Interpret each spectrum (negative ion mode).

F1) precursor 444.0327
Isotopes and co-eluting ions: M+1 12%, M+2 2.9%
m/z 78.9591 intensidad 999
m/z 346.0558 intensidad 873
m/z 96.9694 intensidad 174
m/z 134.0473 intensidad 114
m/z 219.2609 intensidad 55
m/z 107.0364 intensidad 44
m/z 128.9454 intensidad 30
Ion C10H16N5O11P2-, likely [M-H]- of C10H17N5O11P2; structure open. (p = 0.72). RT = 9.0 min CE 57.
Peak assignments: 78.9591: O3P- | 96.9694: H2O4P- | 107.0364: C4H3N4- | 134.0473: C5H4N5- | 346.0558: C10H13N5O7P- (H3PO4 lost)
Candidates for C10H17N5O11P2 [M-H]-, with the chance of each: Nc1ncnc2c1NC(O)N2C1OC(COP(=O)(O)OP(=O)(O)O)C(O)C1O (12%) | NC1=NC(OP(=O)(O)O)c2ncn(C3OC(COP(=O)(O)O)C(O)C3O)c2N1 (in silico) (9%) | N=C1Nc2c(ncn2C2OC(COP(=O)(O)OP(=O)(O)O)C(O)C2O)C(O)N1 (8%) | none of these (71%)

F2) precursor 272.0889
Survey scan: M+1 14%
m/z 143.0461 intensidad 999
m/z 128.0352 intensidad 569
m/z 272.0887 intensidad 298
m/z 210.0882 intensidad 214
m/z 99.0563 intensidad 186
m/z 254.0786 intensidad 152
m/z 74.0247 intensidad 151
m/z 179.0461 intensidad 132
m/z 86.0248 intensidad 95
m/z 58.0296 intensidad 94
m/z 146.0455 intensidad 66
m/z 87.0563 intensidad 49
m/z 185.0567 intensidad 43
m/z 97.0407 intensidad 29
Composition C10H14N3O6-; not identified further. Likely class: Carboxylic acids and derivatives. (p = 1.00). RT = 9.0 min CE 57.
Peak assignments: 58.0296: C2H4NO- | 74.0247: C2H4NO2- | 86.0248: C3H4NO2- | 87.0563: C3H7N2O- | 99.0563: C4H7N2O- | 128.0352: C5H6NO3- | 143.0461: C5H7N2O3- | 146.0455: C5H8NO4- | 179.0461: C8H7N2O3- (C2H7NO3 lost) | 185.0567: C7H9N2O4- (C3H5NO2 lost) | 210.0882: C9H12N3O3- (CH2O3 lost) | 254.0786: C10H12N3O5- (H2O lost) | 272.0887: C10H14N3O6- precursor

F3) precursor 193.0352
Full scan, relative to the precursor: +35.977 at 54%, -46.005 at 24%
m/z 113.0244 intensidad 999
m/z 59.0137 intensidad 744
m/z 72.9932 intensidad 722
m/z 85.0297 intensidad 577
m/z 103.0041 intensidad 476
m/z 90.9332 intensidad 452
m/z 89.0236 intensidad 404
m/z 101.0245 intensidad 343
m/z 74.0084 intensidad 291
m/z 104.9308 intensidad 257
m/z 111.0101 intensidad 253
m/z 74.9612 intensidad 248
Composition C6H9O7-; not identified further. Likely class: Organooxygen compounds. (p = 1.00). RT = 9.0 min CE 57.
Peak assignments: 59.0137: C2H3O2- | 72.9932: C2HO3- | 85.0297: C4H5O2- | 89.0236: C3H5O3- | 101.0245: C4H5O3- (C2H4O4 lost) | 103.0041: C3H3O4- (C3H6O3 lost) | 113.0244: C5H5O3- (CH4O4 lost)

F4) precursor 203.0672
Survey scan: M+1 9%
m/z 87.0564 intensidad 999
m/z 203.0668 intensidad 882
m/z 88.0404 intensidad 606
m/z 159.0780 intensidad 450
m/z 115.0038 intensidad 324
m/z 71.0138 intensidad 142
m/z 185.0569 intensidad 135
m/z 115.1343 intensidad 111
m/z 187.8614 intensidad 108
Composition C7H11N2O5-; not identified further. Likely class: Carboxylic acids and derivatives. (p = 1.00). RT = 9.0 min CE 57.
Peak assignments: 71.0138: C3H3O2- | 87.0564: C3H7N2O- | 88.0404: C3H6NO2- | 115.0038: C4H3O4- (C3H8N2O lost) | 159.0780: C6H11N2O3- (CO2 lost) | 185.0569: C7H9N2O4- (H2O lost) | 203.0668: C7H11N2O5- precursor

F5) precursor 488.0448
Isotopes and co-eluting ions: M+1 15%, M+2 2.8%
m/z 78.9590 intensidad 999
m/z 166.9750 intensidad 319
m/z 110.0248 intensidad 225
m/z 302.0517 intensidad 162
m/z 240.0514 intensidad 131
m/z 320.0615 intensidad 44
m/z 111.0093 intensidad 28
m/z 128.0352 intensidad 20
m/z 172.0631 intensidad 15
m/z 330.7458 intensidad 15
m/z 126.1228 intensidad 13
Best ion formula, uncertain: C14H19NO16P-. (p = 0.53). RT = 9.1 min CE 57.
Peak assignments: 78.9590: O3P- | 110.0248: C5H4NO2- | 166.9750: C3H4O6P- | 240.0514: C10H10NO6- | 302.0517: C11H12NO9- | 320.0615: C11H14NO10-

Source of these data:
Species: Homo sapiens; Rickettsia parkeri
Acquired on: Thermo Q Exactive HF hybrid Orbitrap
Sample: treatment: Rickettsia parkeri infection; time: 4 days; material: A549 cells; strain: A549; genotype: Rickettsia parkeri & human
Study: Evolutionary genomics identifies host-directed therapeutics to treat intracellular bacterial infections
